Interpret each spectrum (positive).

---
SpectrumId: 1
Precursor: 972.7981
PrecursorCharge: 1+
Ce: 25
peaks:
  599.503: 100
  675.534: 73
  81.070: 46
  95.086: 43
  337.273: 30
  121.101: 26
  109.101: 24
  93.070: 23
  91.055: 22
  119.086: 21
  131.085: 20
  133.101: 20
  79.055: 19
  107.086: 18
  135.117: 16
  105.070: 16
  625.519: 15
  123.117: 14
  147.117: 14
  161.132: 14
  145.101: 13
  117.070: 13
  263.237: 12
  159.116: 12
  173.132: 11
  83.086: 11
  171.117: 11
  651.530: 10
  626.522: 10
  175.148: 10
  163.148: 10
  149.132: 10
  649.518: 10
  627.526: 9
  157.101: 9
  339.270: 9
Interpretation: Level 3: TG 60:10 | C63H102O6 | [M+NH4]+. Sum composition; the individual chains are not resolved. tR 952 s.
Assigned peaks: 79.055: C6H7+ | 81.070: C6H9+ | 83.086: C6H11+ | 91.055: C7H7+ | 93.070: C7H9+ | 95.086: C7H11+ | 105.070: C8H9+ | 107.086: C8H11+ | 109.101: C8H13+ | 117.070: C9H9+ | 119.086: C9H11+ | 121.101: C9H13+ | 123.117: C9H15+ | 131.085: C10H11+ | 133.101: C10H13+ | 135.117: C10H15+ | 145.101: C11H13+ | 147.117: C11H15+ | 149.132: C11H17+ | 157.101: C12H13+ | 159.116: C12H15+ | 161.132: C12H17+ | 163.148: C12H19+ | 171.117: C13H15+ | 173.132: C13H17+ | 175.148: C13H19+ | 263.237: C18H31O+ | 337.273: C21H37O3+ | 339.270: C24H35O+ | 599.503: C39H67O4+ | 625.519: C41H69O4+ | 649.518: C43H69O4+ | 675.534: C45H71O4+

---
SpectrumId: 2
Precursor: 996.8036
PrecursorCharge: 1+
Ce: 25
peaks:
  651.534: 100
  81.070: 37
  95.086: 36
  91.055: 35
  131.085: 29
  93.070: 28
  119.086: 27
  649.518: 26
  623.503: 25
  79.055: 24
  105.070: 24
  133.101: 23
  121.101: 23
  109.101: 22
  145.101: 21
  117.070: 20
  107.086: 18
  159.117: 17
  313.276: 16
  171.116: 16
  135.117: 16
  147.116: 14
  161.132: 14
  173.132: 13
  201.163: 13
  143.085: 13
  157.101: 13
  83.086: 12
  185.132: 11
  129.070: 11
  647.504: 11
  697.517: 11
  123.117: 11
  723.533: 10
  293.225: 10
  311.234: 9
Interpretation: [M+NH4]+ of TG 62:12, C65H102O6 (rule-based lipid annotation). tR 952 s.
Assigned peaks: 79.055: C6H7+ | 81.070: C6H9+ | 83.086: C6H11+ | 91.055: C7H7+ | 93.070: C7H9+ | 95.086: C7H11+ | 105.070: C8H9+ | 107.086: C8H11+ | 109.101: C8H13+ | 117.070: C9H9+ | 119.086: C9H11+ | 121.101: C9H13+ | 123.117: C9H15+ | 129.070: C10H9+ | 131.085: C10H11+ | 133.101: C10H13+ | 135.117: C10H15+ | 143.085: C11H11+ | 145.101: C11H13+ | 147.116: C11H15+ | 157.101: C12H13+ | 159.117: C12H15+ | 161.132: C12H17+ | 171.116: C13H15+ | 173.132: C13H17+ | 185.132: C14H17+ | 201.163: C15H21+ | 313.276: C22H35N+• | 623.503: C41H67O4+ | 647.504: C43H67O4+ | 649.518: C43H69O4+ | 651.534: C43H71O4+ | 723.533: C49H71O4+

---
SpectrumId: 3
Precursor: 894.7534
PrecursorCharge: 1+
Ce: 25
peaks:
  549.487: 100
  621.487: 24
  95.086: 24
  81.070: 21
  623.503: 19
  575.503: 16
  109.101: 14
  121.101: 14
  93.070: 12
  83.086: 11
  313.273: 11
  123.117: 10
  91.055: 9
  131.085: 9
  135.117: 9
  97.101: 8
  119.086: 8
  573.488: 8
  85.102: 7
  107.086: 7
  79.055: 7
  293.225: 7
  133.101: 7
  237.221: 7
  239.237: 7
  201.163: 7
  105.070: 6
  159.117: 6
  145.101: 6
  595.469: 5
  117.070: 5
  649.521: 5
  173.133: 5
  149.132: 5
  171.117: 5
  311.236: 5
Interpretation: Level 3: TG 54:7 | C57H96O6 | [M+NH4]+. tR 952 s.
Assigned peaks: 79.055: C6H7+ | 81.070: C6H9+ | 83.086: C6H11+ | 85.102: C6H13+ | 91.055: C7H7+ | 93.070: C7H9+ | 95.086: C7H11+ | 97.101: C7H13+ | 105.070: C8H9+ | 107.086: C8H11+ | 109.101: C8H13+ | 117.070: C9H9+ | 119.086: C9H11+ | 121.101: C9H13+ | 123.117: C9H15+ | 131.085: C10H11+ | 133.101: C10H13+ | 135.117: C10H15+ | 145.101: C11H13+ | 149.132: C11H17+ | 159.117: C12H15+ | 171.117: C13H15+ | 173.133: C13H17+ | 201.163: C15H21+ | 237.221: C16H29O+ | 239.237: C16H31O+ | 549.487: C35H65O4+ | 573.488: C37H65O4+ | 575.503: C37H67O4+ | 621.487: C41H65O4+ | 623.503: C41H67O4+ | 649.521: C43H69O4+

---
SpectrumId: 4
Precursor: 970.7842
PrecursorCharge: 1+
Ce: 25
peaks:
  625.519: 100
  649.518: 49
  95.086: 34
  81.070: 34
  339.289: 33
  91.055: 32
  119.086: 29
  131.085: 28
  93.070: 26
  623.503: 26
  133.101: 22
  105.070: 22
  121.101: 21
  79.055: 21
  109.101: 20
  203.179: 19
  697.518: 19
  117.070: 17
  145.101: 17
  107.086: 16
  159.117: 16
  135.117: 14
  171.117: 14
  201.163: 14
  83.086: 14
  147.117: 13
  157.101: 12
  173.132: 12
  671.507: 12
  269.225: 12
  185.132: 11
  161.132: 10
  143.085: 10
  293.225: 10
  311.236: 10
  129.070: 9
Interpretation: Level 3: TG 60:11 | C63H100O6 | [M+NH4]+. tR 952 s.
Assigned peaks: 79.055: C6H7+ | 81.070: C6H9+ | 83.086: C6H11+ | 91.055: C7H7+ | 93.070: C7H9+ | 95.086: C7H11+ | 105.070: C8H9+ | 107.086: C8H11+ | 109.101: C8H13+ | 117.070: C9H9+ | 119.086: C9H11+ | 121.101: C9H13+ | 129.070: C10H9+ | 131.085: C10H11+ | 133.101: C10H13+ | 135.117: C10H15+ | 143.085: C11H11+ | 145.101: C11H13+ | 147.117: C11H15+ | 157.101: C12H13+ | 159.117: C12H15+ | 161.132: C12H17+ | 171.117: C13H15+ | 173.132: C13H17+ | 185.132: C14H17+ | 201.163: C15H21+ | 339.289: C21H39O3+ | 623.503: C41H67O4+ | 625.519: C41H69O4+ | 649.518: C43H69O4+ | 671.507: C45H67O4+ | 697.518: C47H69O4+

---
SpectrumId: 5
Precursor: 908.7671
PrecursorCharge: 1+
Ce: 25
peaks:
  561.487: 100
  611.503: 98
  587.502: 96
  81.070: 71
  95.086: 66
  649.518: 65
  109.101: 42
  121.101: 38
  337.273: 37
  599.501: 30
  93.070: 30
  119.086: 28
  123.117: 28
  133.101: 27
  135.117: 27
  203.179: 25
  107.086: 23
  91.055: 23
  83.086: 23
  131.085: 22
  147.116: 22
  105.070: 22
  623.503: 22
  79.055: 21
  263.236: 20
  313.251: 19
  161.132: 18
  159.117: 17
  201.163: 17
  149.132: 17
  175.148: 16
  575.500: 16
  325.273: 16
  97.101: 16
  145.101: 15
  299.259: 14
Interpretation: [M+NH4]+ of TG 55:7, C58H98O6 (rule-based lipid annotation). Sum composition; the individual chains are not resolved. tR 953 s.
Assigned peaks: 79.055: C6H7+ | 81.070: C6H9+ | 83.086: C6H11+ | 91.055: C7H7+ | 93.070: C7H9+ | 95.086: C7H11+ | 97.101: C7H13+ | 105.070: C8H9+ | 107.086: C8H11+ | 109.101: C8H13+ | 119.086: C9H11+ | 121.101: C9H13+ | 123.117: C9H15+ | 131.085: C10H11+ | 133.101: C10H13+ | 135.117: C10H15+ | 145.101: C11H13+ | 147.116: C11H15+ | 149.132: C11H17+ | 159.117: C12H15+ | 161.132: C12H17+ | 175.148: C13H19+ | 201.163: C15H21+ | 203.179: C15H23+ | 299.259: C18H35O3+ | 325.273: C20H37O3+ | 337.273: C21H37O3+ | 561.487: C36H65O4+ | 587.502: C38H67O4+ | 611.503: C40H67O4+ | 623.503: C41H67O4+ | 649.518: C43H69O4+

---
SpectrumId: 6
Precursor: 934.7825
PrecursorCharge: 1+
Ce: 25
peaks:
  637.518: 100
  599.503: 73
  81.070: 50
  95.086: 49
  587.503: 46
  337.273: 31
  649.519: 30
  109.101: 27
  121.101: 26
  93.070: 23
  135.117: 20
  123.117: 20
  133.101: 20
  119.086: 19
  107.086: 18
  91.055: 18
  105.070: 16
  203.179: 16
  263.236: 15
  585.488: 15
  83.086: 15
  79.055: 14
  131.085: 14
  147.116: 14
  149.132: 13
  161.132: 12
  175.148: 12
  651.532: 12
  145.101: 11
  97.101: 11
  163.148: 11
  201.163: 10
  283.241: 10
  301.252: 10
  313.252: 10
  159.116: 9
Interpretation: Level 3: TG 57:8 | C60H100O6 | [M+NH4]+. tR 953 s.
Assigned peaks: 79.055: C6H7+ | 81.070: C6H9+ | 83.086: C6H11+ | 91.055: C7H7+ | 93.070: C7H9+ | 95.086: C7H11+ | 97.101: C7H13+ | 105.070: C8H9+ | 107.086: C8H11+ | 109.101: C8H13+ | 119.086: C9H11+ | 121.101: C9H13+ | 123.117: C9H15+ | 131.085: C10H11+ | 133.101: C10H13+ | 135.117: C10H15+ | 145.101: C11H13+ | 147.116: C11H15+ | 149.132: C11H17+ | 159.116: C12H15+ | 161.132: C12H17+ | 163.148: C12H19+ | 175.148: C13H19+ | 201.163: C15H21+ | 203.179: C15H23+ | 263.236: C18H31O+ | 283.241: C21H31+ | 337.273: C21H37O3+ | 585.488: C38H65O4+ | 587.503: C38H67O4+ | 599.503: C39H67O4+ | 637.518: C42H69O4+ | 649.519: C43H69O4+

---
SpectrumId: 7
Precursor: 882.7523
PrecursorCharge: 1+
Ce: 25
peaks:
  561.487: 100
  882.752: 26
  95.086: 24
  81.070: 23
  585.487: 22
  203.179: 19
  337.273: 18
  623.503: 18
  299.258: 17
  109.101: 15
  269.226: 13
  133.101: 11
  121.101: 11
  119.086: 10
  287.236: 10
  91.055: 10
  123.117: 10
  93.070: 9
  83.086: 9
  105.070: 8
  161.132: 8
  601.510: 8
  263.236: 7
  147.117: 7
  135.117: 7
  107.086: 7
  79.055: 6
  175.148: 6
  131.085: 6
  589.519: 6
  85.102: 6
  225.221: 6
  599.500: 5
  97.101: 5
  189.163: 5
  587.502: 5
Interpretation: Lipid: TG 53:6 (C56H96O6, [M+NH4]+). tR 953 s.
Assigned peaks: 79.055: C6H7+ | 81.070: C6H9+ | 83.086: C6H11+ | 85.102: C6H13+ | 91.055: C7H7+ | 93.070: C7H9+ | 95.086: C7H11+ | 97.101: C7H13+ | 105.070: C8H9+ | 107.086: C8H11+ | 109.101: C8H13+ | 119.086: C9H11+ | 121.101: C9H13+ | 123.117: C9H15+ | 131.085: C10H11+ | 133.101: C10H13+ | 135.117: C10H15+ | 147.117: C11H15+ | 161.132: C12H17+ | 175.148: C13H19+ | 189.163: C14H21+ | 203.179: C15H23+ | 225.221: C15H29O+ | 263.236: C18H31O+ | 269.226: C20H29+ | 299.258: C18H35O3+ | 337.273: C21H37O3+ | 561.487: C36H65O4+ | 585.487: C38H65O4+ | 587.502: C38H67O4+ | 589.519: C38H69O4+ | 623.503: C41H67O4+ | 882.752: C56H100NO6+ precursor

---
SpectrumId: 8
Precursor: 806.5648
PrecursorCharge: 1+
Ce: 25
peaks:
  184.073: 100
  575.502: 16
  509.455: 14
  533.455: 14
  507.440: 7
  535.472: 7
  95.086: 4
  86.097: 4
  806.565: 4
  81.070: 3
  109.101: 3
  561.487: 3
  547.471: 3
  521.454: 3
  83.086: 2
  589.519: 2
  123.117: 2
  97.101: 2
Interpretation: Level 3: PC 38:6 | C46H80NO8P | [M+H]+. Sum composition; the individual chains are not resolved. tR 954 s.
Assigned peaks: 86.097: C5H12N+ | 95.086: C7H11+ | 184.073: C5H15NO4P+ | 507.440: C32H59O4+ | 509.455: C32H61O4+ | 533.455: C34H61O4+ | 535.472: C34H63O4+ | 575.502: C37H67O4+ | 806.565: C46H81NO8P+ precursor

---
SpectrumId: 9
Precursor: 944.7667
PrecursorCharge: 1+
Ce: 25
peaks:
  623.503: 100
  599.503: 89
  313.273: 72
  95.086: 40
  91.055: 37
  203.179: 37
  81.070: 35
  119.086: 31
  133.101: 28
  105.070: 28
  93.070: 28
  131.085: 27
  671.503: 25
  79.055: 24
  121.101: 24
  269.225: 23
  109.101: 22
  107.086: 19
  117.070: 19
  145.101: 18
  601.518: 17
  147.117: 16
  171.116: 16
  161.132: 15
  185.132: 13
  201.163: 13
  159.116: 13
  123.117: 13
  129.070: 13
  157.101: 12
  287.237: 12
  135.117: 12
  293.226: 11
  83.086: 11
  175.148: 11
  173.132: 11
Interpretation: triacylglycerol; TG 58:10; C61H98O6; [M+NH4]+. tR 955 s.
Assigned peaks: 79.055: C6H7+ | 81.070: C6H9+ | 83.086: C6H11+ | 91.055: C7H7+ | 93.070: C7H9+ | 95.086: C7H11+ | 105.070: C8H9+ | 107.086: C8H11+ | 109.101: C8H13+ | 117.070: C9H9+ | 119.086: C9H11+ | 121.101: C9H13+ | 123.117: C9H15+ | 129.070: C10H9+ | 131.085: C10H11+ | 133.101: C10H13+ | 135.117: C10H15+ | 145.101: C11H13+ | 147.117: C11H15+ | 157.101: C12H13+ | 159.116: C12H15+ | 161.132: C12H17+ | 171.116: C13H15+ | 173.132: C13H17+ | 175.148: C13H19+ | 185.132: C14H17+ | 203.179: C15H23+ | 287.237: C20H31O+ | 293.226: C22H29+ | 313.273: C19H37O3+ | 599.503: C39H67O4+ | 601.518: C39H69O4+ | 623.503: C41H67O4+ | 671.503: C45H67O4+

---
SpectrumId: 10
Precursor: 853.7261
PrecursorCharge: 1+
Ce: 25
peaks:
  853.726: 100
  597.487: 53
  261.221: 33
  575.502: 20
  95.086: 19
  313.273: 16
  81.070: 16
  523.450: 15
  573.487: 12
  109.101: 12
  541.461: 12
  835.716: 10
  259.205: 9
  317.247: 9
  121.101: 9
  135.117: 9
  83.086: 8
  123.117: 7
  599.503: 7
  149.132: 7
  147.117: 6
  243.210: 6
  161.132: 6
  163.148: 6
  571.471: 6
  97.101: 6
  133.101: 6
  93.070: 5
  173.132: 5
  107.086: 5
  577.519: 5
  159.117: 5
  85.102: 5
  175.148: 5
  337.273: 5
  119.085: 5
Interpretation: Composition C55H97O6+; not identified further. Likely class: Glycerolipids. (p = 0.95). tR 956 s.
Assigned peaks: 81.070: C6H9+ | 83.086: C6H11+ | 85.102: C6H13+ | 93.070: C7H9+ | 95.086: C7H11+ | 97.101: C7H13+ | 107.086: C8H11+ | 109.101: C8H13+ | 119.085: C9H11+ | 121.101: C9H13+ | 123.117: C9H15+ | 133.101: C10H13+ | 135.117: C10H15+ | 147.117: C11H15+ | 149.132: C11H17+ | 159.117: C12H15+ | 161.132: C12H17+ | 163.148: C12H19+ | 173.132: C13H17+ | 175.148: C13H19+ | 243.210: C18H27+ | 259.205: C18H27O+ | 313.273: C19H37O3+ | 337.273: C21H37O3+ | 523.450: C36H59O2+ | 541.461: C36H61O3+ | 571.471: C37H63O4+ | 573.487: C37H65O4+ | 575.502: C37H67O4+ | 577.519: C37H69O4+ | 597.487: C39H65O4+ | 599.503: C39H67O4+ | 835.716: C55H95O5+ | 853.726: C55H97O6+ precursor

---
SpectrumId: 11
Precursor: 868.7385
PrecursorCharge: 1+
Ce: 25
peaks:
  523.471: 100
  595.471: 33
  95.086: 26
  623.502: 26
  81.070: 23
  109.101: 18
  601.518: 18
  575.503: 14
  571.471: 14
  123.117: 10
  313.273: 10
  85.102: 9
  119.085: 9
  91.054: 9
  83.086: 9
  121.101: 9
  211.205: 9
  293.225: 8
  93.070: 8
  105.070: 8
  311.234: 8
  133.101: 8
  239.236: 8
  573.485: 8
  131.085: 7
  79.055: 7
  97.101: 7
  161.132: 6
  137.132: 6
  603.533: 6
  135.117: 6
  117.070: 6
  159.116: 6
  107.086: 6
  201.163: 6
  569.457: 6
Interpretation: [M+NH4]+ of TG 52:6, C55H94O6 (rule-based lipid annotation). tR 957 s.
Assigned peaks: 79.055: C6H7+ | 81.070: C6H9+ | 83.086: C6H11+ | 85.102: C6H13+ | 91.054: C7H7+ | 93.070: C7H9+ | 95.086: C7H11+ | 97.101: C7H13+ | 105.070: C8H9+ | 107.086: C8H11+ | 109.101: C8H13+ | 117.070: C9H9+ | 119.085: C9H11+ | 121.101: C9H13+ | 123.117: C9H15+ | 131.085: C10H11+ | 133.101: C10H13+ | 135.117: C10H15+ | 137.132: C10H17+ | 159.116: C12H15+ | 161.132: C12H17+ | 569.457: C37H61O4+ | 571.471: C37H63O4+ | 575.503: C37H67O4+ | 595.471: C39H63O4+ | 601.518: C39H69O4+ | 623.502: C41H67O4+

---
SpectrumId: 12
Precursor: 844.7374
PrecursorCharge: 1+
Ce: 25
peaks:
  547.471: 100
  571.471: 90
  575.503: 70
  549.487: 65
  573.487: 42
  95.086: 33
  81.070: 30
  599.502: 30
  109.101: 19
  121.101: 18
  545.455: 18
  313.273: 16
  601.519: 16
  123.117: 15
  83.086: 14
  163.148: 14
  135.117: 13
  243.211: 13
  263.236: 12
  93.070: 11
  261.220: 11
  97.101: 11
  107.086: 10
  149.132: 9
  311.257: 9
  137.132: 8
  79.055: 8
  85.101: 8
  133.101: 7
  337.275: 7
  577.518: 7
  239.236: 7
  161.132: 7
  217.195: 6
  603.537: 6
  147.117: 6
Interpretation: Level 3: TG 50:4 | C53H94O6 | [M+NH4]+. tR 957 s.
Assigned peaks: 79.055: C6H7+ | 81.070: C6H9+ | 83.086: C6H11+ | 85.101: C6H13+ | 93.070: C7H9+ | 95.086: C7H11+ | 97.101: C7H13+ | 107.086: C8H11+ | 109.101: C8H13+ | 121.101: C9H13+ | 123.117: C9H15+ | 133.101: C10H13+ | 135.117: C10H15+ | 137.132: C10H17+ | 147.117: C11H15+ | 149.132: C11H17+ | 161.132: C12H17+ | 163.148: C12H19+ | 217.195: C16H25+ | 243.211: C18H27+ | 263.236: C18H31O+ | 337.275: C21H37O3+ | 547.471: C35H63O4+ | 549.487: C35H65O4+ | 571.471: C37H63O4+ | 573.487: C37H65O4+ | 575.503: C37H67O4+ | 577.518: C37H69O4+ | 599.502: C39H67O4+ | 601.519: C39H69O4+ | 603.537: C39H71O4+

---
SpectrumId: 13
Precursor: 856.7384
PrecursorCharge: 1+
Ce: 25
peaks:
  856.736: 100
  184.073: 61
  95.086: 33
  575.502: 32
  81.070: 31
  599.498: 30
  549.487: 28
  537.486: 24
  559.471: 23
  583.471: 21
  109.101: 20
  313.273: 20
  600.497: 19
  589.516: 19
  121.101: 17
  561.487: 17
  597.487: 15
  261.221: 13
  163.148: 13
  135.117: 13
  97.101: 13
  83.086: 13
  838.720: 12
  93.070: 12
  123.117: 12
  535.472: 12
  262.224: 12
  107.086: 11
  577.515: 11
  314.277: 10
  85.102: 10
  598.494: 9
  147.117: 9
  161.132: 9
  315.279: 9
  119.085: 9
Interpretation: Precursor ion composition C54H98NO6+; no structure assigned. tR 958 s.
Assigned peaks: 81.070: C6H9+ | 83.086: C6H11+ | 85.102: C6H13+ | 93.070: C7H9+ | 95.086: C7H11+ | 97.101: C7H13+ | 107.086: C8H11+ | 109.101: C8H13+ | 119.085: C9H11+ | 121.101: C9H13+ | 123.117: C9H15+ | 135.117: C10H15+ | 147.117: C11H15+ | 161.132: C12H17+ | 163.148: C12H19+ | 184.073: C9H12O4+• | 535.472: C34H63O4+ | 549.487: C35H65O4+ | 561.487: C36H65O4+ | 575.502: C37H67O4+ | 583.471: C38H63O4+ | 597.487: C39H65O4+ | 600.497: C38H66NO4+ | 856.736: C54H98NO6+ precursor

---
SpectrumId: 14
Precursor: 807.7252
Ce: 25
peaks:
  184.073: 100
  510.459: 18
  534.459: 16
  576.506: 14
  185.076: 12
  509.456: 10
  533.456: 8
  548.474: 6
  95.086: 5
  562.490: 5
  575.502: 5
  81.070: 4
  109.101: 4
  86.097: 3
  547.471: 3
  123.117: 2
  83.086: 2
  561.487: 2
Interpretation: Not annotated. tR 959 s.

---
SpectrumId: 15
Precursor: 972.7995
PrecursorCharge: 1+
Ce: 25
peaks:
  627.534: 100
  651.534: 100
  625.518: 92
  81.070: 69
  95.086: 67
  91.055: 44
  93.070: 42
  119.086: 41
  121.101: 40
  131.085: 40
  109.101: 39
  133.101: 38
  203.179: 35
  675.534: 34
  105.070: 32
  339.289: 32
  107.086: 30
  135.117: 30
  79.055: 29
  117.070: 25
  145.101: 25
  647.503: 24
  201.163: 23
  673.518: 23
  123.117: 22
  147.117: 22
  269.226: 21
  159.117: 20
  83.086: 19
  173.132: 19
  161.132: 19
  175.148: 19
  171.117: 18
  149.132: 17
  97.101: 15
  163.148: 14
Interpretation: Level 3: TG 60:10 | C63H102O6 | [M+NH4]+. tR 960 s.
Assigned peaks: 79.055: C6H7+ | 81.070: C6H9+ | 83.086: C6H11+ | 91.055: C7H7+ | 93.070: C7H9+ | 95.086: C7H11+ | 97.101: C7H13+ | 105.070: C8H9+ | 107.086: C8H11+ | 109.101: C8H13+ | 117.070: C9H9+ | 119.086: C9H11+ | 121.101: C9H13+ | 123.117: C9H15+ | 131.085: C10H11+ | 133.101: C10H13+ | 135.117: C10H15+ | 145.101: C11H13+ | 147.117: C11H15+ | 149.132: C11H17+ | 159.117: C12H15+ | 161.132: C12H17+ | 163.148: C12H19+ | 171.117: C13H15+ | 173.132: C13H17+ | 175.148: C13H19+ | 201.163: C15H21+ | 203.179: C15H23+ | 269.226: C20H29+ | 339.289: C21H39O3+ | 625.518: C41H69O4+ | 627.534: C41H71O4+ | 647.503: C43H67O4+ | 651.534: C43H71O4+ | 673.518: C45H69O4+ | 675.534: C45H71O4+

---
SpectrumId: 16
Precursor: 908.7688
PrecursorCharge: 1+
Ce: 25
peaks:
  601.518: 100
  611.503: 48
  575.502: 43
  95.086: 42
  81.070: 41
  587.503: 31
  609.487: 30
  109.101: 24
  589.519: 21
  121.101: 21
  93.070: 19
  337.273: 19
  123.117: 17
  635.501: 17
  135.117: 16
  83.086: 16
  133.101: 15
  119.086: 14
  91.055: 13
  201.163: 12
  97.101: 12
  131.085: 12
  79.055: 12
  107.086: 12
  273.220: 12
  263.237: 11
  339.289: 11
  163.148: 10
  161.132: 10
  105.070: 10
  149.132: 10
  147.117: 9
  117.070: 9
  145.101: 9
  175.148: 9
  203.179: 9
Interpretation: [M+NH4]+ of TG 55:7, C58H98O6 (rule-based lipid annotation). tR 960 s.
Assigned peaks: 79.055: C6H7+ | 81.070: C6H9+ | 83.086: C6H11+ | 91.055: C7H7+ | 93.070: C7H9+ | 95.086: C7H11+ | 97.101: C7H13+ | 105.070: C8H9+ | 107.086: C8H11+ | 109.101: C8H13+ | 117.070: C9H9+ | 119.086: C9H11+ | 121.101: C9H13+ | 123.117: C9H15+ | 131.085: C10H11+ | 133.101: C10H13+ | 135.117: C10H15+ | 145.101: C11H13+ | 147.117: C11H15+ | 149.132: C11H17+ | 161.132: C12H17+ | 163.148: C12H19+ | 175.148: C13H19+ | 201.163: C15H21+ | 263.237: C18H31O+ | 337.273: C21H37O3+ | 339.289: C21H39O3+ | 575.502: C37H67O4+ | 587.503: C38H67O4+ | 589.519: C38H69O4+ | 601.518: C39H69O4+ | 609.487: C40H65O4+ | 611.503: C40H67O4+

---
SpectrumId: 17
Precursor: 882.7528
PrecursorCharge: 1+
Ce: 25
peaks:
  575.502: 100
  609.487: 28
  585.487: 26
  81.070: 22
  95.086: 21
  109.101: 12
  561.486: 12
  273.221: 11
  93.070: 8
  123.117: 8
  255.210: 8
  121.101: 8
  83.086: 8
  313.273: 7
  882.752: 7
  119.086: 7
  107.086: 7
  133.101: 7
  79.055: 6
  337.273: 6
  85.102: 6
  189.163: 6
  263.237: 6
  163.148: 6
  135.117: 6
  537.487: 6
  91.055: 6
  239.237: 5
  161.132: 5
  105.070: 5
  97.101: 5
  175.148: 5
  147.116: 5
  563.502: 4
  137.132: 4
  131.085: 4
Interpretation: [M+NH4]+ of TG 53:6, C56H96O6 (rule-based lipid annotation). Only the total of carbons and double bonds is known. tR 960 s.
Assigned peaks: 79.055: C6H7+ | 81.070: C6H9+ | 83.086: C6H11+ | 85.102: C6H13+ | 91.055: C7H7+ | 93.070: C7H9+ | 95.086: C7H11+ | 97.101: C7H13+ | 105.070: C8H9+ | 107.086: C8H11+ | 109.101: C8H13+ | 119.086: C9H11+ | 121.101: C9H13+ | 123.117: C9H15+ | 131.085: C10H11+ | 133.101: C10H13+ | 135.117: C10H15+ | 137.132: C10H17+ | 147.116: C11H15+ | 161.132: C12H17+ | 163.148: C12H19+ | 175.148: C13H19+ | 189.163: C14H21+ | 239.237: C16H31O+ | 263.237: C18H31O+ | 273.221: C19H29O+ | 313.273: C19H37O3+ | 537.487: C34H65O4+ | 561.486: C36H65O4+ | 563.502: C36H67O4+ | 575.502: C37H67O4+ | 585.487: C38H65O4+ | 609.487: C40H65O4+ | 882.752: C56H100NO6+ precursor

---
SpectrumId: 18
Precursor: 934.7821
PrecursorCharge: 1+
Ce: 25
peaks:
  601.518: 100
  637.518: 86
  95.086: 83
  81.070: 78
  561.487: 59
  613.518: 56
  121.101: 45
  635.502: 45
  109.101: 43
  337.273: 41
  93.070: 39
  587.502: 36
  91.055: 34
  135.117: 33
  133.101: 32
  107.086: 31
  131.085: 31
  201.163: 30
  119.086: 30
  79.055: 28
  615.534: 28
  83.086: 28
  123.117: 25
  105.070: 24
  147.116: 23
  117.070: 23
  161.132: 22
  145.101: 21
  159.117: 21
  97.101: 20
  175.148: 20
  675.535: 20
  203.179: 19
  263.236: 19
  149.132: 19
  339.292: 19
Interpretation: [M+NH4]+ of TG 57:8, C60H100O6 (rule-based lipid annotation). Sum composition; the individual chains are not resolved. tR 960 s.
Assigned peaks: 79.055: C6H7+ | 81.070: C6H9+ | 83.086: C6H11+ | 91.055: C7H7+ | 93.070: C7H9+ | 95.086: C7H11+ | 97.101: C7H13+ | 105.070: C8H9+ | 107.086: C8H11+ | 109.101: C8H13+ | 117.070: C9H9+ | 119.086: C9H11+ | 121.101: C9H13+ | 123.117: C9H15+ | 131.085: C10H11+ | 133.101: C10H13+ | 135.117: C10H15+ | 145.101: C11H13+ | 147.116: C11H15+ | 149.132: C11H17+ | 159.117: C12H15+ | 161.132: C12H17+ | 175.148: C13H19+ | 201.163: C15H21+ | 203.179: C15H23+ | 337.273: C21H37O3+ | 339.292: C24H37N+• | 561.487: C36H65O4+ | 587.502: C38H67O4+ | 601.518: C39H69O4+ | 613.518: C40H69O4+ | 615.534: C40H71O4+ | 635.502: C42H67O4+ | 637.518: C42H69O4+ | 675.535: C45H71O4+

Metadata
Organism or sample type: Mus musculus
Acquired on: Thermo Q Exactive Plus Orbitrap
Sample metadata: material: liver; method: positive mode, reversed phase C18; genotype: wild type; treatment: 24 h fasting, no NAC; chromatography: Reversed phase; ACQUITY UPLC CSH C18 (100 x 2.1mm,1.7um)
Project: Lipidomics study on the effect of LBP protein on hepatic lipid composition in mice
